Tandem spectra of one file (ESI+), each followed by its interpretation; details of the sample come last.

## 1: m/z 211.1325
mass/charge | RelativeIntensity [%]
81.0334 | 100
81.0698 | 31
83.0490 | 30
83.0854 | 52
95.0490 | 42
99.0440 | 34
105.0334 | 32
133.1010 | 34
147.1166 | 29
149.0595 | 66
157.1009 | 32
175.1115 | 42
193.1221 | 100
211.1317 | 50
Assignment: The ion is C12H19O3+. tR 292 s.
Fragment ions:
81.0334 C5H5O+
81.0698 C6H9+
83.0490 C5H7O+
83.0854 C6H11+
95.0490 C6H7O+
99.0440 C5H7O2+
105.0334 C7H5O+
133.1010 C10H13+ (loss of C2H6O3)
147.1166 C11H15+ (loss of CH2O2 + H2O)
149.0595 C9H9O2+ (loss of C3H10O)
157.1009 C12H13+ (loss of 3 H2O)
175.1115 C12H15O+ (loss of 2 H2O)
193.1221 C12H17O2+ (loss of H2O)
211.1317 precursor

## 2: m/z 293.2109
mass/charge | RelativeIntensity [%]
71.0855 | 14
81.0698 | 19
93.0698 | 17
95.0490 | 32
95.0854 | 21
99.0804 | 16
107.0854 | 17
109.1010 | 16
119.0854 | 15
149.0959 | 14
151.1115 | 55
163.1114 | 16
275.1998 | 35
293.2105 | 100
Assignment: The ion is C18H29O3+. tR 294 s.
Fragment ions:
71.0855 C5H11+
81.0698 C6H9+
93.0698 C7H9+
95.0490 C6H7O+
95.0854 C7H11+
99.0804 C6H11O+
107.0854 C8H11+
109.1010 C8H13+
119.0854 C9H11+
149.0959 C10H13O+
151.1115 C10H15O+
163.1114 C11H15O+
275.1998 C18H27O2+ (loss of H2O)
293.2105 precursor

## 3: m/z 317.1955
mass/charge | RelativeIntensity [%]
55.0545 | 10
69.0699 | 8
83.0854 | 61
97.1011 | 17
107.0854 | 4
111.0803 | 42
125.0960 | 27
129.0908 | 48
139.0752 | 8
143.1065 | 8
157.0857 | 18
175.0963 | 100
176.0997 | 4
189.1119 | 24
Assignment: Likely formula C16H28O6 ([M+H]+, ion C16H29O6+). tR 296 s.
Fragment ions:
55.0545 C4H7+
69.0699 C5H9+
83.0854 C6H11+
97.1011 C7H13+
107.0854 C8H11+
111.0803 C7H11O+
125.0960 C8H13O+
129.0908 C7H13O2+
139.0752 C8H11O2+
143.1065 C8H15O2+
157.0857 C8H13O3+
175.0963 C8H15O4+
189.1119 C9H17O4+
Candidates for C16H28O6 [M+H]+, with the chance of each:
14% O=C(O)CCCCCCCOC(=O)CCCCCCC(=O)O (in silico)
4% CCC(CCCC(=O)O)COC(=O)CCCCCCC(=O)O (in silico)
82% not listed

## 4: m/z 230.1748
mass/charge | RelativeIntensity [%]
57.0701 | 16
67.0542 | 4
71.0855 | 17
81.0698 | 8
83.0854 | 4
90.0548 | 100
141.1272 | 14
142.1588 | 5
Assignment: Likely formula C12H23NO3 ([M+H]+, ion C12H24NO3+). Class: Carboxylic acids and derivatives. tR 299 s.
Fragment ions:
57.0701 C4H9+
67.0542 C5H7+
71.0855 C5H11+
81.0698 C6H9+
83.0854 C6H11+
90.0548 C3H8NO2+
141.1272 C9H17O+ (loss of C3H7NO2)
142.1588 C9H20N+ (loss of C3H4O3)

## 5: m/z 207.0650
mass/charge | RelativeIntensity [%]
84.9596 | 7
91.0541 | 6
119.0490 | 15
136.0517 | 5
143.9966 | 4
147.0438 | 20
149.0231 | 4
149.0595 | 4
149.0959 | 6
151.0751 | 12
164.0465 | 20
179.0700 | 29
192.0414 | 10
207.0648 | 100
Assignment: The ion is C11H11O4+. tR 300 s.
Fragment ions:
91.0541 C7H7+
119.0490 C8H7O+ (loss of C3H4O3)
136.0517 C8H8O2+•
147.0438 C9H7O2+ (loss of C2H4O2)
149.0231 C8H5O3+ (loss of C3H6O)
149.0595 C9H9O2+ (loss of C2H2O2)
151.0751 C9H11O2+ (loss of C2O2)
164.0465 C9H8O3+•
179.0700 C10H11O3+ (loss of CO)
192.0414 C10H8O4+•
207.0648 precursor

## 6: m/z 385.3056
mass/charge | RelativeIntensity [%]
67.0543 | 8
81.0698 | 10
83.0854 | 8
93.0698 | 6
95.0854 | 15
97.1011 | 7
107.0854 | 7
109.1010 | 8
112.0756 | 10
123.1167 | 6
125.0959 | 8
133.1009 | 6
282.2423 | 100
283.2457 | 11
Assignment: Likely formula C21H40N2O4 ([M+H]+, ion C21H41N2O4+). Class: Carboxylic acids and derivatives. tR 300 s.
Fragment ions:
67.0543 C5H7+
81.0698 C6H9+
83.0854 C6H11+
93.0698 C7H9+
95.0854 C7H11+
97.1011 C7H13+
107.0854 C8H11+
109.1010 C8H13+
112.0756 C6H10NO+
123.1167 C9H15+
125.0959 C8H13O+
133.1009 C10H13+
282.2423 C17H32NO2+

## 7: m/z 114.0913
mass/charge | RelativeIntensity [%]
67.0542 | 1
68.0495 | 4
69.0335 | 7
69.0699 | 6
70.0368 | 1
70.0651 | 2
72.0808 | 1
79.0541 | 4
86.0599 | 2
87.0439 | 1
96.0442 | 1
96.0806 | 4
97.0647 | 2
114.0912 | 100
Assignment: The ion is C6H12NO+. tR 302 s.
Fragment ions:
67.0542 C5H7+ (loss of CH5NO)
68.0495 C4H6N+ (loss of C2H6O)
69.0335 C4H5O+ (loss of C2H7N)
69.0699 C5H9+ (loss of CH3NO)
70.0651 C4H8N+ (loss of C2H4O)
72.0808 C4H10N+ (loss of C2H2O)
79.0541 C6H7+ (loss of H2O + NH3)
86.0599 C4H8NO+ (loss of C2H4)
96.0806 C6H10N+ (loss of H2O)
97.0647 C6H9O+ (loss of NH3)
114.0912 precursor

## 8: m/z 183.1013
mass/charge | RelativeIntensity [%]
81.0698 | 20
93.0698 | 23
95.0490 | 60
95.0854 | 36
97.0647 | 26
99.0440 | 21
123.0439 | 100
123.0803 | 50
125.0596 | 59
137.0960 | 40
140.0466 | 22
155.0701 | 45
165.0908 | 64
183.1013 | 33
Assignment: The ion is C10H15O3+. tR 302 s.
Fragment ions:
81.0698 C6H9+
93.0698 C7H9+ (loss of C3H6O3)
95.0490 C6H7O+ (loss of C4H8O2)
95.0854 C7H11+ (loss of C3H4O3)
97.0647 C6H9O+ (loss of C4H6O2)
99.0440 C5H7O2+ (loss of C5H8O)
123.0439 C7H7O2+ (loss of C3H8O)
123.0803 C8H11O+ (loss of C2H4O2)
125.0596 C7H9O2+ (loss of C3H6O)
137.0960 C9H13O+ (loss of CH2O2)
140.0466 C7H8O3+•
155.0701 C8H11O3+ (loss of C2H4)
165.0908 C10H13O2+ (loss of H2O)
183.1013 precursor

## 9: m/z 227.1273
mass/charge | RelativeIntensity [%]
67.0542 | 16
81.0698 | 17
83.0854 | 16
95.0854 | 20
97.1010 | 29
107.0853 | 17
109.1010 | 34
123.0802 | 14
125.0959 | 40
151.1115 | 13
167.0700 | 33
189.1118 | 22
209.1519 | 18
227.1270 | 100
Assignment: The ion is C12H19O4+. tR 305 s.
Fragment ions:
67.0542 C5H7+
81.0698 C6H9+
83.0854 C6H11+
95.0854 C7H11+
97.1010 C7H13+
107.0853 C8H11+
109.1010 C8H13+
123.0802 C8H11O+
125.0959 C8H13O+
151.1115 C10H15O+ (loss of C2H4O3)
167.0700 C9H11O3+ (loss of C3H8O)
189.1118 C9H17O4+ (loss of C3H2)
227.1270 precursor

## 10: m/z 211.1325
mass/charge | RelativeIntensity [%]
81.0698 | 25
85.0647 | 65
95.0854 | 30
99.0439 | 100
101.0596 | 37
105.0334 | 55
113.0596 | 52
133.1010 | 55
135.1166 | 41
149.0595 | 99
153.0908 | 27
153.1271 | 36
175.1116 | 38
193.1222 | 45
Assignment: The ion is C12H19O3+. tR 306 s.
Fragment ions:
81.0698 C6H9+
85.0647 C5H9O+
95.0854 C7H11+
99.0439 C5H7O2+
101.0596 C5H9O2+
105.0334 C7H5O+
113.0596 C6H9O2+ (loss of C6H10O)
133.1010 C10H13+ (loss of C2H6O3)
135.1166 C10H15+ (loss of C2H4O3)
149.0595 C9H9O2+ (loss of C3H10O)
153.0908 C9H13O2+ (loss of C3H6O)
153.1271 C10H17O+ (loss of C2H2O2)
175.1116 C12H15O+ (loss of 2 H2O)
193.1222 C12H17O2+ (loss of H2O)

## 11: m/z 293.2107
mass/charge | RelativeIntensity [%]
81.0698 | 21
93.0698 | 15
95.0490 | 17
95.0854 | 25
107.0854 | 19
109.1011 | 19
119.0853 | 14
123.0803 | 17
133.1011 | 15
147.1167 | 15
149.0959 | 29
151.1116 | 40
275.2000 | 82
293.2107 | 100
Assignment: The ion is C18H29O3+. Class: Fatty Acyls. tR 309 s.
Fragment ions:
81.0698 C6H9+
93.0698 C7H9+
95.0490 C6H7O+
95.0854 C7H11+
107.0854 C8H11+
109.1011 C8H13+
119.0853 C9H11+
123.0803 C8H11O+
133.1011 C10H13+
147.1167 C11H15+
149.0959 C10H13O+
151.1116 C10H15O+
275.2000 C18H27O2+ (loss of H2O)
293.2107 precursor

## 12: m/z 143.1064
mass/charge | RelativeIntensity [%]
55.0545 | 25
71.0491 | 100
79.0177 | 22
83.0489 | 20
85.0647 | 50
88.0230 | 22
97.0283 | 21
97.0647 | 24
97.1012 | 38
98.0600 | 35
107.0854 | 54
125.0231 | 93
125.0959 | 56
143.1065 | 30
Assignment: The ion is C8H15O2+. tR 310 s.
Fragment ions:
55.0545 C4H7+ (loss of C4H8O2)
71.0491 C4H7O+ (loss of C4H8O)
83.0489 C5H7O+ (loss of C3H8O)
85.0647 C5H9O+ (loss of C3H6O)
97.0647 C6H9O+ (loss of C2H6O)
97.1012 C7H13+ (loss of CH2O2)
107.0854 C8H11+ (loss of 2 H2O)
125.0959 C8H13O+ (loss of H2O)
143.1065 precursor

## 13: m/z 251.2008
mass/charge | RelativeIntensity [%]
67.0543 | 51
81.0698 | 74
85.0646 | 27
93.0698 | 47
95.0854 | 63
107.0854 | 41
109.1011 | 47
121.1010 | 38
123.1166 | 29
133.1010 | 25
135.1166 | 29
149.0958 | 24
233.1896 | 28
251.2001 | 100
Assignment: The ion is C16H27O2+. Class: Fatty Acyls. tR 310 s.
Fragment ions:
67.0543 C5H7+
81.0698 C6H9+
85.0646 C5H9O+
93.0698 C7H9+
95.0854 C7H11+
107.0854 C8H11+
109.1011 C8H13+
121.1010 C9H13+
123.1166 C9H15+
133.1010 C10H13+
135.1166 C10H15+
149.0958 C10H13O+
233.1896 C16H25O+ (loss of H2O)
251.2001 precursor

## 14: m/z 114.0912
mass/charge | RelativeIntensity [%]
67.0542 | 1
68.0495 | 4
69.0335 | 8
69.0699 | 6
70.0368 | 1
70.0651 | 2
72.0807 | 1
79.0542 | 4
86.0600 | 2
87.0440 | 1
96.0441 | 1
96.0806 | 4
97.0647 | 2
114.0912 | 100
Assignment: The ion is C6H12NO+. tR 315 s.
Fragment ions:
67.0542 C5H7+ (loss of CH5NO)
68.0495 C4H6N+ (loss of C2H6O)
69.0335 C4H5O+ (loss of C2H7N)
69.0699 C5H9+ (loss of CH3NO)
70.0651 C4H8N+ (loss of C2H4O)
72.0807 C4H10N+ (loss of C2H2O)
79.0542 C6H7+ (loss of H2O + NH3)
86.0600 C4H8NO+ (loss of C2H4)
96.0806 C6H10N+ (loss of H2O)
97.0647 C6H9O+ (loss of NH3)
114.0912 precursor

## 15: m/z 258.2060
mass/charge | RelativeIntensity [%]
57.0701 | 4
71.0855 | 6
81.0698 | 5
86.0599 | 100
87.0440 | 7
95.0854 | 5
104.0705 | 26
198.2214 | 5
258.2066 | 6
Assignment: Likely formula C14H27NO3 ([M+H]+, ion C14H28NO3+). tR 319 s.
Fragment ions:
57.0701 C4H9+
71.0855 C5H11+
81.0698 C6H9+
86.0599 C4H8NO+
87.0440 C4H7O2+
95.0854 C7H11+
104.0705 C4H10NO2+
258.2066 precursor
Candidates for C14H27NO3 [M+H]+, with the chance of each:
20% GABA-C10:0, CCCCCCCCCC(=O)NCCCC(=O)O
80% not listed

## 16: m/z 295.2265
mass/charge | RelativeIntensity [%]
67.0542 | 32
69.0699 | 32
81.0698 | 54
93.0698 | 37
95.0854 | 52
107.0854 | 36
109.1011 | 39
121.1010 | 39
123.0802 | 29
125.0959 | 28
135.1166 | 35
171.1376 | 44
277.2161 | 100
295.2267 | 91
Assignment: The ion is C18H31O3+. tR 320 s.
Fragment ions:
67.0542 C5H7+
69.0699 C5H9+
81.0698 C6H9+
93.0698 C7H9+
95.0854 C7H11+
107.0854 C8H11+
109.1011 C8H13+
121.1010 C9H13+
123.0802 C8H11O+
125.0959 C8H13O+
135.1166 C10H15+
171.1376 C10H19O2+
277.2161 C18H29O2+ (loss of H2O)
295.2267 precursor

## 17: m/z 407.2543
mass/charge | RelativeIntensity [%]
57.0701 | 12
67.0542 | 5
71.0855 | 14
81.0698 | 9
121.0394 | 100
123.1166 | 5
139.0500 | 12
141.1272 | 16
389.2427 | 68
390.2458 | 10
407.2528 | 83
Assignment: Likely formula C22H34N2O5 ([M+H]+, ion C22H35N2O5+). tR 322 s.
Fragment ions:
57.0701 C4H9+
67.0542 C5H7+
71.0855 C5H11+
81.0698 C6H9+
121.0394 C6H5N2O+
123.1166 C9H15+
139.0500 C6H7N2O2+
141.1272 C9H17O+
389.2427 C22H33N2O4+ (loss of H2O)
407.2528 precursor
Candidates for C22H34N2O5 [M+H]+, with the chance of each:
18% O=C(O)CCCCCCCCCCCCCCC(=O)Nc1ncccc1C(=O)O (in silico)
82% not listed

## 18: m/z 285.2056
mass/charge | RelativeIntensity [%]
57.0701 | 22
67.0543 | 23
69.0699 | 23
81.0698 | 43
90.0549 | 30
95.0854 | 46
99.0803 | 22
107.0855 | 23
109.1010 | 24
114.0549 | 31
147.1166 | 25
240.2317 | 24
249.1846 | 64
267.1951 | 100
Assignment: The ion is C16H29O4+. tR 323 s.
Fragment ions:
57.0701 C4H9+
67.0543 C5H7+
69.0699 C5H9+
81.0698 C6H9+
95.0854 C7H11+
99.0803 C6H11O+
107.0855 C8H11+
109.1010 C8H13+
147.1166 C11H15+
249.1846 C16H25O2+ (loss of 2 H2O)
267.1951 C16H27O3+ (loss of H2O)

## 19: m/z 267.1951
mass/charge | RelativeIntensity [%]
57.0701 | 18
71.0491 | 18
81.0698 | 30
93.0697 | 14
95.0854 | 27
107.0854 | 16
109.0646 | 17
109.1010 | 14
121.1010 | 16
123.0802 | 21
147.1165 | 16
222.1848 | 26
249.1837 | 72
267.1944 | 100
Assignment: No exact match. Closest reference: FA 18:2;O3 ([M+H-2H2O]+ 293.2111), shifted by -26.0157 (-C2H2). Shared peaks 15, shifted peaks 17. Ion formula C16H27O3+. Treat the relationship as a lead only. Possibly an in-source product of scan 18. tR 323 s.
Fragment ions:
57.0701 C4H9+
71.0491 C4H7O+
81.0698 C6H9+
93.0697 C7H9+
95.0854 C7H11+
107.0854 C8H11+
109.0646 C7H9O+
109.1010 C8H13+
121.1010 C9H13+
123.0802 C8H11O+
147.1165 C11H15+
249.1837 C16H25O2+ (loss of H2O)
267.1944 precursor

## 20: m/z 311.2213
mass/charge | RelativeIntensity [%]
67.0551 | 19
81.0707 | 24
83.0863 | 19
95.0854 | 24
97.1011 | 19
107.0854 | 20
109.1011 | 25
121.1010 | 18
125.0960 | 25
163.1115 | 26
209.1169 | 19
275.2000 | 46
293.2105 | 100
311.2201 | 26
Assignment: The ion is C18H31O4+. tR 324 s.
Fragment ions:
67.0551 C5H7+
81.0707 C6H9+
83.0863 C6H11+
95.0854 C7H11+
97.1011 C7H13+
107.0854 C8H11+
109.1011 C8H13+
121.1010 C9H13+
125.0960 C8H13O+
163.1115 C11H15O+
209.1169 C12H17O3+
275.2000 C18H27O2+ (loss of 2 H2O)
293.2105 C18H29O3+ (loss of H2O)
311.2201 precursor

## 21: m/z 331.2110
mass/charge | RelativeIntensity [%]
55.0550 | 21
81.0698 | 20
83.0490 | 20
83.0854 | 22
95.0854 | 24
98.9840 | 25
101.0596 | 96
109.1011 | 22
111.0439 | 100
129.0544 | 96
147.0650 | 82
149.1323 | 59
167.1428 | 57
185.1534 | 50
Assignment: Likely formula C17H30O6 ([M+H]+, ion C17H31O6+). tR 325 s.
Fragment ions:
55.0550 C4H7+
81.0698 C6H9+
83.0490 C5H7O+
83.0854 C6H11+
95.0854 C7H11+
101.0596 C5H9O2+
109.1011 C8H13+
111.0439 C6H7O2+
129.0544 C6H9O3+
147.0650 C6H11O4+
149.1323 C11H17+
167.1428 C11H19O+
185.1534 C11H21O2+
Candidates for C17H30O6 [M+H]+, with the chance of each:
8% O=C(O)CCCCCCCCCCOC(=O)CCCCC(=O)O (in silico)
3% CCCCCCCCC(CC(=O)O)OC(=O)CCCCC(=O)O (in silico)
89% not listed

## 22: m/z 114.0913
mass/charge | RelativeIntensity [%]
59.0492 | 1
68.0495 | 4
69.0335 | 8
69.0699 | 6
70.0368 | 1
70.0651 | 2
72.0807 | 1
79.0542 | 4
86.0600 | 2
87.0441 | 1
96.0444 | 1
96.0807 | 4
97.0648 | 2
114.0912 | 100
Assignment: The ion is C6H12NO+. tR 327 s.
Fragment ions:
59.0492 C3H7O+ (loss of C3H5N)
68.0495 C4H6N+ (loss of C2H6O)
69.0335 C4H5O+ (loss of C2H7N)
69.0699 C5H9+ (loss of CH3NO)
70.0651 C4H8N+ (loss of C2H4O)
72.0807 C4H10N+ (loss of C2H2O)
79.0542 C6H7+ (loss of H2O + NH3)
86.0600 C4H8NO+ (loss of C2H4)
96.0807 C6H10N+ (loss of H2O)
97.0648 C6H9O+ (loss of NH3)
114.0912 precursor

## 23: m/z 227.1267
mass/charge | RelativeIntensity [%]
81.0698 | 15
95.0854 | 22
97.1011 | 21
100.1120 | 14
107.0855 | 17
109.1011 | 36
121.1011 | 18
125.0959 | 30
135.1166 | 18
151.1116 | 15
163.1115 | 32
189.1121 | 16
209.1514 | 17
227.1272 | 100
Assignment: The ion is C12H19O4+. tR 328 s.
Fragment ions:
81.0698 C6H9+
95.0854 C7H11+
97.1011 C7H13+
107.0855 C8H11+
109.1011 C8H13+
121.1011 C9H13+
125.0959 C8H13O+
135.1166 C10H15+ (loss of C2H4O4)
151.1116 C10H15O+ (loss of C2H4O3)
163.1115 C11H15O+ (loss of CH2O2 + H2O)
189.1121 C9H17O4+ (loss of C3H2)
227.1272 precursor

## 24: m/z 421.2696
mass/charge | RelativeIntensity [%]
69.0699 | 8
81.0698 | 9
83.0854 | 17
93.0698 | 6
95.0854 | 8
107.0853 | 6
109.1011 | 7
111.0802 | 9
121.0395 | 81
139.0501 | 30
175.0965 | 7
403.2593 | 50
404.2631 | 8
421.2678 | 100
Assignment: Level 4: C23H37N2O5+. tR 330 s.
Fragment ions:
69.0699 C5H9+
81.0698 C6H9+
83.0854 C6H11+
93.0698 C7H9+
95.0854 C7H11+
107.0853 C8H11+
109.1011 C8H13+
111.0802 C7H11O+
121.0395 C6H5N2O+
139.0501 C6H7N2O2+
175.0965 C8H15O4+
403.2593 C23H35N2O4+ (loss of H2O)
421.2678 precursor

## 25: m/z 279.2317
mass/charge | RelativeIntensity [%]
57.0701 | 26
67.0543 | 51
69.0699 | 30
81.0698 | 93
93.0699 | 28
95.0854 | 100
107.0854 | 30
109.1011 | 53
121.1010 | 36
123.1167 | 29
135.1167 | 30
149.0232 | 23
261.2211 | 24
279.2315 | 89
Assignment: The ion is C18H31O2+. Class: Fatty Acyls. tR 332 s.
Fragment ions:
57.0701 C4H9+
67.0543 C5H7+
69.0699 C5H9+
81.0698 C6H9+
93.0699 C7H9+
95.0854 C7H11+
107.0854 C8H11+
109.1011 C8H13+
121.1010 C9H13+
123.1167 C9H15+
135.1167 C10H15+
261.2211 C18H29O+ (loss of H2O)
279.2315 precursor

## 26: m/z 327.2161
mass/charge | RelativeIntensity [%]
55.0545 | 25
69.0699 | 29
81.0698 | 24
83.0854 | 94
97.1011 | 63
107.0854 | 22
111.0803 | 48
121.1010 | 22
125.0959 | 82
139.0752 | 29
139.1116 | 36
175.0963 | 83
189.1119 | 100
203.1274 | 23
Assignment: Best ion formula, uncertain: C18H31O5+. tR 332 s.
Fragment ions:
55.0545 C4H7+
69.0699 C5H9+
81.0698 C6H9+
83.0854 C6H11+
97.1011 C7H13+
107.0854 C8H11+
111.0803 C7H11O+
121.1010 C9H13+
125.0959 C8H13O+
139.0752 C8H11O2+
139.1116 C9H15O+
175.0963 C8H15O4+
189.1119 C9H17O4+
203.1274 C10H19O4+

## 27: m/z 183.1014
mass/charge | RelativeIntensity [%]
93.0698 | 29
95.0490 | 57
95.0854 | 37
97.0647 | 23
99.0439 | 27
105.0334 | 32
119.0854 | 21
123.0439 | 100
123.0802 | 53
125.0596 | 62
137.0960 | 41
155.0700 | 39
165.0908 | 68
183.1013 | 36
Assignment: The ion is C10H15O3+. tR 334 s.
Fragment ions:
93.0698 C7H9+ (loss of C3H6O3)
95.0490 C6H7O+ (loss of C4H8O2)
95.0854 C7H11+ (loss of C3H4O3)
97.0647 C6H9O+ (loss of C4H6O2)
99.0439 C5H7O2+ (loss of C5H8O)
105.0334 C7H5O+ (loss of C3H10O2)
119.0854 C9H11+ (loss of CH2O2 + H2O)
123.0439 C7H7O2+ (loss of C3H8O)
123.0802 C8H11O+ (loss of C2H4O2)
125.0596 C7H9O2+ (loss of C3H6O)
137.0960 C9H13O+ (loss of CH2O2)
155.0700 C8H11O3+ (loss of C2H4)
165.0908 C10H13O2+ (loss of H2O)
183.1013 precursor

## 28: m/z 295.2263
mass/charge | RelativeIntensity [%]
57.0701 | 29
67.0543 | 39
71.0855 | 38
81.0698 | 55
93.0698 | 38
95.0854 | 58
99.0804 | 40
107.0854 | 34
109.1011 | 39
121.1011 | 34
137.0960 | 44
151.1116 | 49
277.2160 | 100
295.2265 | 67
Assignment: The ion is C18H31O3+. tR 335 s.
Fragment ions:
57.0701 C4H9+
67.0543 C5H7+
71.0855 C5H11+
81.0698 C6H9+
93.0698 C7H9+
95.0854 C7H11+
99.0804 C6H11O+
107.0854 C8H11+
109.1011 C8H13+
121.1011 C9H13+
137.0960 C9H13O+
151.1116 C10H15O+
277.2160 C18H29O2+ (loss of H2O)
295.2265 precursor

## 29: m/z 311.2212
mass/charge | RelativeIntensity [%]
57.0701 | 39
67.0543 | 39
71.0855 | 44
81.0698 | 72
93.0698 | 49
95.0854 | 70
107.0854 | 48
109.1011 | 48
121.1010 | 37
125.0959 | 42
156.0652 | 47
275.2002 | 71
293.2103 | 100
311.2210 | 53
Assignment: The ion is C18H31O4+. tR 335 s.
Fragment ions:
57.0701 C4H9+
67.0543 C5H7+
71.0855 C5H11+
81.0698 C6H9+
93.0698 C7H9+
95.0854 C7H11+
107.0854 C8H11+
109.1011 C8H13+
121.1010 C9H13+
125.0959 C8H13O+
275.2002 C18H27O2+ (loss of 2 H2O)
293.2103 C18H29O3+ (loss of H2O)
311.2210 precursor

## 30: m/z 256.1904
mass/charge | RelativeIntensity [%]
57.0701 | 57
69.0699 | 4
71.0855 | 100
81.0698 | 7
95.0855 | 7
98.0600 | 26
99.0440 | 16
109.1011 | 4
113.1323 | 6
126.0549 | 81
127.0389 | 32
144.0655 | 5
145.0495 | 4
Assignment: The ion is C14H26NO3+. tR 336 s.
Fragment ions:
57.0701 C4H9+
69.0699 C5H9+
71.0855 C5H11+
81.0698 C6H9+
95.0855 C7H11+
98.0600 C5H8NO+
99.0440 C5H7O2+
109.1011 C8H13+
113.1323 C8H17+
126.0549 C6H8NO2+
127.0389 C6H7O3+
144.0655 C6H10NO3+

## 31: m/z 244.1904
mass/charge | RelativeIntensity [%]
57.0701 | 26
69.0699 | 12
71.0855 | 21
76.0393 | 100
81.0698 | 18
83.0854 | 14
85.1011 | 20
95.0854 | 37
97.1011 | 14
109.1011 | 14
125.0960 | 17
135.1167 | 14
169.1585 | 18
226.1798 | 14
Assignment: Formula C13H25NO3, ion [M+H]+. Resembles N-Undecanoylglycine (CCCCCCCCCCC(=O)NCC(=O)O) but not peak for peak; possibly an isomer. Chain, branch and double-bond positions are not determined. Belongs to Organic acids and derivatives > Carboxylic acids and derivatives. tR 336 s.
Fragment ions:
57.0701 C4H9+
69.0699 C5H9+
71.0855 C5H11+
76.0393 C2H6NO2+
81.0698 C6H9+
83.0854 C6H11+
85.1011 C6H13+
95.0854 C7H11+
97.1011 C7H13+
109.1011 C8H13+
169.1585 C11H21O+ (loss of C2H5NO2)

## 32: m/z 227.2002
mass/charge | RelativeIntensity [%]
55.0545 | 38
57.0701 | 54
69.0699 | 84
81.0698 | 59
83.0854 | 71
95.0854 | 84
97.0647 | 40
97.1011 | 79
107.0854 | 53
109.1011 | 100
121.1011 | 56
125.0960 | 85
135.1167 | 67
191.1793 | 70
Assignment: The ion is C14H27O2+. tR 337 s.
Fragment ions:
55.0545 C4H7+
57.0701 C4H9+
69.0699 C5H9+
81.0698 C6H9+
83.0854 C6H11+
95.0854 C7H11+
97.0647 C6H9O+
97.1011 C7H13+
107.0854 C8H11+
109.1011 C8H13+
121.1011 C9H13+
125.0960 C8H13O+
191.1793 C14H23+ (loss of 2 H2O)

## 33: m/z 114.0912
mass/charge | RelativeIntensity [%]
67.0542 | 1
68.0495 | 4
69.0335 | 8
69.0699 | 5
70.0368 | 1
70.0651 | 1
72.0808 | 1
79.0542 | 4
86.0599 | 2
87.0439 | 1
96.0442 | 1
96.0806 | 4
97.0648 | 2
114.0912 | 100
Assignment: The ion is C6H12NO+. tR 340 s.
Fragment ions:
67.0542 C5H7+ (loss of CH5NO)
68.0495 C4H6N+ (loss of C2H6O)
69.0335 C4H5O+ (loss of C2H7N)
69.0699 C5H9+ (loss of CH3NO)
70.0651 C4H8N+ (loss of C2H4O)
72.0808 C4H10N+ (loss of C2H2O)
79.0542 C6H7+ (loss of H2O + NH3)
86.0599 C4H8NO+ (loss of C2H4)
96.0806 C6H10N+ (loss of H2O)
97.0648 C6H9O+ (loss of NH3)
114.0912 precursor

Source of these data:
Source given for the study: built environment
Mass spectrometer: Q Exactive
Sample metadata: surface location: stair_handrail; method: C18 positive ESI Q Exactive Plus; material: metal surface swab; extract: 50% ethanol; setting: teaching building
Dataset: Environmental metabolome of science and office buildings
Tags: built environment
MassIVE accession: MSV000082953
